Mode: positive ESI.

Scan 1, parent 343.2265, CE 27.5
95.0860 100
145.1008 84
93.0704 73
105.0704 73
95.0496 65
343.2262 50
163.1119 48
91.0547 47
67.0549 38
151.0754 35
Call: Composition C22H31O3+; not identified further. (p = 1.00).
Peak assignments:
- m/z 67.0549 C5H7+
- m/z 91.0547 C7H7+
- m/z 93.0704 C7H9+
- m/z 95.0496 C6H7O+
- m/z 95.0860 C7H11+
- m/z 105.0704 C8H9+
- m/z 145.1008 C11H13+
- m/z 151.0754 C9H11O2+
- m/z 163.1119 C11H15O+
- m/z 343.2262 C22H31O3+ precursor

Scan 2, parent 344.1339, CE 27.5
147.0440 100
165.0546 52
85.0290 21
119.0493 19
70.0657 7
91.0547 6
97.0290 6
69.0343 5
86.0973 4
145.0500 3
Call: Composition C15H22NO8+; not identified further. Class: Organooxygen compounds. (p = 1.00).
Peak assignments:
- m/z 69.0343 C4H5O+
- m/z 85.0290 C4H5O2+
- m/z 91.0547 C7H7+
- m/z 97.0290 C5H5O2+
- m/z 119.0493 C8H7O+
- m/z 147.0440 C9H7O2+
- m/z 165.0546 C9H9O3+

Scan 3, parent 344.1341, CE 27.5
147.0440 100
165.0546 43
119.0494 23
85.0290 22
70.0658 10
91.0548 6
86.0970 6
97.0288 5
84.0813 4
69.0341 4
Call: Composition C15H22NO8+; not identified further. Class: Organooxygen compounds. (p = 1.00).
Peak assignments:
- m/z 85.0290 C4H5O2+
- m/z 91.0548 C7H7+
- m/z 97.0288 C5H5O2+
- m/z 119.0494 C8H7O+
- m/z 147.0440 C9H7O2+
- m/z 165.0546 C9H9O3+

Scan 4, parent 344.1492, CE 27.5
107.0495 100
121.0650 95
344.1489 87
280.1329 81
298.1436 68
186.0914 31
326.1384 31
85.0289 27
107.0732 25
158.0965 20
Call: Likely formula C19H21NO5 ([M+H]+, ion C19H22NO5+). (p = 0.99).
Peak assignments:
- m/z 85.0289 C4H5O2+
- m/z 107.0495 C7H7O+
- m/z 107.0732 C7H9N+•
- m/z 121.0650 C8H9O+
- m/z 158.0965 C11H12N+
- m/z 186.0914 C12H12NO+
- m/z 298.1436 C18H20NO3+ (CH2O2 lost)
- m/z 344.1489 C19H22NO5+ precursor

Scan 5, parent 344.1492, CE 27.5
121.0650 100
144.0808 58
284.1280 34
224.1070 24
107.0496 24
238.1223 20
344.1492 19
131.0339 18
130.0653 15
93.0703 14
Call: Likely formula C19H21NO5 ([M+H]+, ion C19H22NO5+). (p = 0.84).
Peak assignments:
- m/z 93.0703 C7H9+
- m/z 107.0496 C7H7O+
- m/z 121.0650 C8H9O+
- m/z 130.0653 C9H8N+
- m/z 131.0339 C5H7O4+
- m/z 144.0808 C10H10N+
- m/z 224.1070 C15H14NO+
- m/z 238.1223 C16H16NO+
- m/z 284.1280 C17H18NO3+ (C2H4O2 lost)
- m/z 344.1492 C19H22NO5+ precursor

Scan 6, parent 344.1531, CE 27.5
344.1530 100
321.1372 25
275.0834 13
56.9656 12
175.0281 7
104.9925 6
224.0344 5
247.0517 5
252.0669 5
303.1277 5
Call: Unassigned.

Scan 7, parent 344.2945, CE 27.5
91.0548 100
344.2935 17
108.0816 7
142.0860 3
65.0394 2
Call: Composition C23H38NO+; not identified further. (p = 0.99).
Peak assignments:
- m/z 91.0548 C7H7+
- m/z 108.0816 C7H10N+
- m/z 344.2935 C23H38NO+ precursor

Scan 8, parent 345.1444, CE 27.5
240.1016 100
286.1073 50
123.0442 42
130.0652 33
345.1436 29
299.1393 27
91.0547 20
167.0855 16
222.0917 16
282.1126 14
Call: Likely formula C18H20N2O5 ([M+H]+, ion C18H21N2O5+). (p = 0.99).
Peak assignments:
- m/z 91.0547 C7H7+
- m/z 123.0442 C7H7O2+
- m/z 130.0652 C9H8N+
- m/z 167.0855 C13H11+
- m/z 222.0917 C15H12NO+
- m/z 240.1016 C15H14NO2+
- m/z 282.1126 C17H16NO3+ (CH5NO2 lost)
- m/z 286.1073 C16H16NO4+ (C2H5NO lost)
- m/z 299.1393 C17H19N2O3+ (CH2O2 lost)
- m/z 345.1436 C18H21N2O5+ precursor

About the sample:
Organism listed for the study: Marchantia polymorpha
Acquired on: Q Exactive
Title: Reference metabolome of Marchantia polymorpha, several tissues, redundant spectra removed
